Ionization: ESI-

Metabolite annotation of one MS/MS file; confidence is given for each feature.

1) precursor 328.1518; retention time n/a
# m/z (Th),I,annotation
59.0132,16,C2H3O2-
70.9089,21,
71.0134,14,C3H3O2-
71.9367,5,
74.0244,87,C2H4NO2-
82.0294,12,C4H4NO-
85.0292,36,C4H5O2-
99.0087,12,C4H3O3-
104.0353,77,C3H6NO3-
108.0453,80,C6H6NO-
112.0398,6,C5H6NO2-
112.1187,6,
113.0242,76,C5H5O3-
127.0509,48,C5H7N2O2-
128.0350,6,C5H6NO3-
141.0669,28,C6H9N2O2-
152.0352,76,C7H6NO3-
153.1033,6,C8H13N2O-
170.8896,6,
172.9702,5,
179.1191,8,C10H15N2O-
180.1025,35,C10H14NO2-
195.0766,7,C9H11N2O3-
196.2337,5,
197.1297,8,C10H17N2O2-
204.9857,5,
223.1086,89,C11H15N2O3-
241.1179,23,
254.1517,23,
266.1510,48,C13H20N3O3-
298.1407,100,C13H20N3O5-
328.1511,74,precursor
Annotation?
Ion C14H22N3O6-, likely [M-H]- of C14H23N3O6; structure open. (p = 0.93)

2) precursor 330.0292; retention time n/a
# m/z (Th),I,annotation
70.9063,5,
74.0244,5,C2H4NO2-
100.0041,92,C3H2NO3-
134.0372,100,C8H6O2-•
147.0449,6,C9H7O2-
149.0602,43,C9H9O2-
160.0167,10,
175.0400,6,C10H7O3-
190.0510,9,C10H8NO3-
191.0579,16,C10H9NO3-•
250.0721,37,C12H12NO5-
330.0291,17,precursor
Identity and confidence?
Ion C12H12NO8S-, likely [M-H]- of C12H13NO8S; structure open. Likely class: Carboxylic acids and derivatives. (p = 0.94).
Ranked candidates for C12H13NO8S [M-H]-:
COc1cc(C=CC(=O)NCC(=O)O)ccc1OS(=O)(=O)O (in silico), p=0.11
none of these, p=0.89

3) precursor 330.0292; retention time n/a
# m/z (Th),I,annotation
70.0666,5,C4H8N-
72.9928,7,C2HO3-
74.0245,5,C2H4NO2-
100.0036,100,C3H2NO3-
100.9334,6,
116.9285,5,
134.0374,33,C8H6O2-•
149.0607,67,C9H9O2-
175.0399,7,C10H7O3-
250.0721,51,C12H12NO5-
330.0289,16,precursor
Annotation?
Ion C12H12NO8S-, likely [M-H]- of C12H13NO8S; structure open. Likely class: Carboxylic acids and derivatives. (p = 0.97).
Ranked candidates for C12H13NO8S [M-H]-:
COc1cc(C=CC(=O)NCC(=O)O)ccc1OS(=O)(=O)O (in silico), p=0.11
none of these, p=0.89

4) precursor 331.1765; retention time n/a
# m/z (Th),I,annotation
57.0341,12,C3H5O-
59.0133,4,C2H3O2-
69.9750,5,
71.0135,7,C3H3O2-
72.9928,6,C2HO3-
75.0085,94,C2H3O3-
83.0137,3,
85.0294,68,C4H5O2-
87.0086,4,
95.0137,7,C5H3O2-
112.0165,4,
113.0243,24,C5H5O3-
331.1762,100,precursor
Best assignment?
Ion C16H27O7-, likely [M-H]- of C16H28O7; structure open. (p = 0.99).
Ranked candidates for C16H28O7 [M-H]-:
CC1CCC(C(C)C)C(OC2OC(C(=O)O)C(O)C(O)C2O)C1, p=0.35
none of these, p=0.65

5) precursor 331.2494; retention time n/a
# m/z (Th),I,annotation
59.0133,100,C2H3O2-
155.1433,7,C10H19O-
185.1821,5,
199.1709,5,C12H23O2-
271.2278,11,C16H31O3-
331.2487,70,precursor
What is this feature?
Ion formula C18H35O5-; adduct and structure open. (p = 0.99)

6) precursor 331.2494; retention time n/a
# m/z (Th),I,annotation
59.0134,100,C2H3O2-
70.9363,6,
155.1440,7,C10H19O-
169.1597,7,C11H21O-
183.1758,5,C12H23O-
211.1707,6,C13H23O2-
213.1862,21,C13H25O2-
271.2281,23,C16H31O3-
331.2495,56,precursor
Identity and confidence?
Ion formula C18H35O5-; adduct and structure open. Likely class: Fatty Acyls. (p = 1.00)

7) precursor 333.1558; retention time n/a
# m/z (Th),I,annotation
97.0658,9,C6H9O-
101.0242,9,C4H5O3-
125.0970,100,C8H13O-
163.0608,14,C6H11O5-
187.0975,73,C9H15O4-
333.1557,47,precursor
Annotation?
Ion formula C15H25O8-; adduct and structure open. (p = 0.99)

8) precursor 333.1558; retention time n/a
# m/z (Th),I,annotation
97.0656,6,C6H9O-
125.0971,65,C8H13O-
187.0975,100,C9H15O4-
333.1556,18,precursor
What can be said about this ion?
Ion formula C15H25O8-; adduct and structure open. (p = 0.99)

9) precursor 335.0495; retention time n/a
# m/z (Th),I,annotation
62.8939,7,
69.0090,45,C2HN2O-
70.0933,17,
96.0202,53,C3H2N3O-
97.0041,11,C3HN2O2-
124.0153,100,C4H2N3O2-
167.0214,88,C5H3N4O3-
209.8586,7,
Which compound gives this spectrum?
Ion formula C10H7N8O6-; adduct and structure open. (p = 0.95)

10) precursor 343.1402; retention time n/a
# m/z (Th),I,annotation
59.0134,27,C2H3O2-
71.0133,23,C3H3O2-
72.9924,10,C2HO3-
75.0082,7,C2H3O3-
85.0294,55,C4H5O2-
95.0134,18,C5H3O2-
99.0085,8,C4H3O3-
113.0243,97,C5H5O3-
133.0138,3,
167.1076,100,C10H15O2-
175.0243,12,C6H7O6-
Best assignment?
Ion C16H23O8-, likely [M-H]- of C16H24O8; structure open. (p = 0.97)

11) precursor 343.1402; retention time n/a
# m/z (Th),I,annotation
59.0133,27,C2H3O2-
69.8965,9,
71.0135,17,C3H3O2-
75.0083,8,C2H3O3-
85.0295,50,C4H5O2-
89.0243,3,
95.0136,11,C5H3O2-
96.9600,5,
99.0086,14,C4H3O3-
113.0244,70,C5H5O3-
117.0191,8,C4H5O4-
167.1077,100,C10H15O2-
175.0247,15,C6H7O6-
Identity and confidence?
Ion C16H23O8-, likely [M-H]- of C16H24O8; structure open. (p = 0.98)

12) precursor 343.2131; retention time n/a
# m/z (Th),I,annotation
57.0340,15,C3H5O-
59.0134,100,C2H3O2-
68.9298,23,
68.9408,21,
69.0343,5,C4H5O-
69.9881,8,
71.0133,9,C3H3O2-
71.0500,34,C4H7O-
75.0085,11,C2H3O3-
81.0344,13,C5H5O-
83.0501,72,C5H7O-
97.0294,7,C5H5O2-
101.0604,6,C5H9O2-
109.0658,16,C7H9O-
111.0809,4,
113.0968,4,C7H13O-
115.0401,59,C5H7O3-
125.0976,4,
127.0393,9,C6H7O3-
127.1128,4,
129.0555,10,C6H9O3-
141.0554,4,
141.1279,13,C9H17O-
145.0506,4,C6H9O4-
155.1440,6,C10H19O-
167.1078,4,
171.1025,5,C9H15O3-
179.1433,5,C12H19O-
187.0952,6,
197.1545,4,C12H21O2-
215.1657,16,C12H23O3-
263.2023,18,C17H27O2-
307.1914,11,C18H27O4-
325.0188,5,
325.2019,9,C18H29O5-
343.2123,45,precursor
What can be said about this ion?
Ion C18H31O6-, likely [M-H]- of C18H32O6; structure open. (p = 0.98)

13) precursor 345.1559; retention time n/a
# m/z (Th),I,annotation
57.0338,3,C3H5O-
59.0134,4,C2H3O2-
69.9622,2,
70.0119,3,
71.0133,12,C3H3O2-
72.9925,2,C2HO3-
75.0084,31,C2H3O3-
85.0291,21,C4H5O2-
87.0083,4,C3H3O3-
99.0087,2,C4H3O3-
113.0243,26,C5H5O3-
129.0192,1,C5H5O4-
157.0140,2,C6H5O5-
175.0238,1,C6H7O6-
345.1554,100,precursor
Identity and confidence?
Ion C16H25O8-, likely [M-H]- of C16H26O8; structure open. (p = 0.93)

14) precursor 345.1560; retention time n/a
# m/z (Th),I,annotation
59.0133,34,C2H3O2-
71.0134,7,C3H3O2-
81.0208,5,
85.0295,52,C4H5O2-
95.0136,12,C5H3O2-
99.0083,9,C4H3O3-
113.0246,68,C5H5O3-
169.1236,100,C10H17O2-
175.0246,6,C6H7O6-
198.9361,8,
202.9282,7,
236.7524,5,
245.3109,5,
322.0382,6,
324.9979,11,
Identity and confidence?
Ion C16H25O8-, likely [M-H]- of C16H26O8; structure open. (p = 0.94)

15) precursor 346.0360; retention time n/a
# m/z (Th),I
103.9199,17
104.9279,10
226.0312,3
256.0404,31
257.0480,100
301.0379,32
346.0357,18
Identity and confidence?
Unassigned.

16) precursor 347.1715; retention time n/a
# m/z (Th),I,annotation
57.0338,7,C3H5O-
59.0132,6,C2H3O2-
68.9809,18,
71.0132,7,C3H3O2-
72.9925,2,
75.0085,53,C2H3O3-
85.0294,48,C4H5O2-
87.0083,3,C3H3O3-
99.0088,2,
113.0242,29,C5H5O3-
139.1122,20,C9H15O-
155.1076,3,C9H15O2-
160.8418,9,
163.0609,2,
183.1014,13,
201.1127,25,C10H17O4-
311.9631,5,
347.1711,100,precursor
What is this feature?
Ion C16H27O8-, likely [M-H]- of C16H28O8; structure open. (p = 0.96)

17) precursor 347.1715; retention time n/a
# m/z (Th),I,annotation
57.0338,14,C3H5O-
59.0132,19,C2H3O2-
71.0134,25,C3H3O2-
75.0085,100,C2H3O3-
85.0293,86,C4H5O2-
87.0084,9,C3H3O3-
99.0086,4,C4H3O3-
113.0244,33,C5H5O3-
347.1714,90,precursor
What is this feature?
Ion C16H27O8-, likely [M-H]- of C16H28O8; structure open. (p = 0.99)

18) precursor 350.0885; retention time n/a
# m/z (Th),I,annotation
57.0340,4,C3H5O-
59.0132,20,C2H3O2-
71.0137,39,C3H3O2-
72.9927,28,C2HO3-
73.0293,7,C3H5O2-
85.0291,53,C4H5O2-
89.0242,9,C3H5O3-
95.0138,13,C5H3O2-
101.0241,4,
113.0242,100,C5H5O3-
115.0036,8,C4H3O4-
130.0660,5,C9H8N-
133.0146,13,C4H5O5-
174.0557,6,C10H8NO2-
175.0246,13,C6H7O6-
193.0354,8,C6H9O7-
Best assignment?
Ion C16H16NO8-, likely [M-H]- of C16H17NO8; structure open. (p = 0.98).
Ranked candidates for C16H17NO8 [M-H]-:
Indolylacetylglucuronide, O=C(Cc1c[nH]c2ccccc12)OC1OC(C(=O)O)C(O)C(O)C1O, p=0.14
none of these, p=0.86
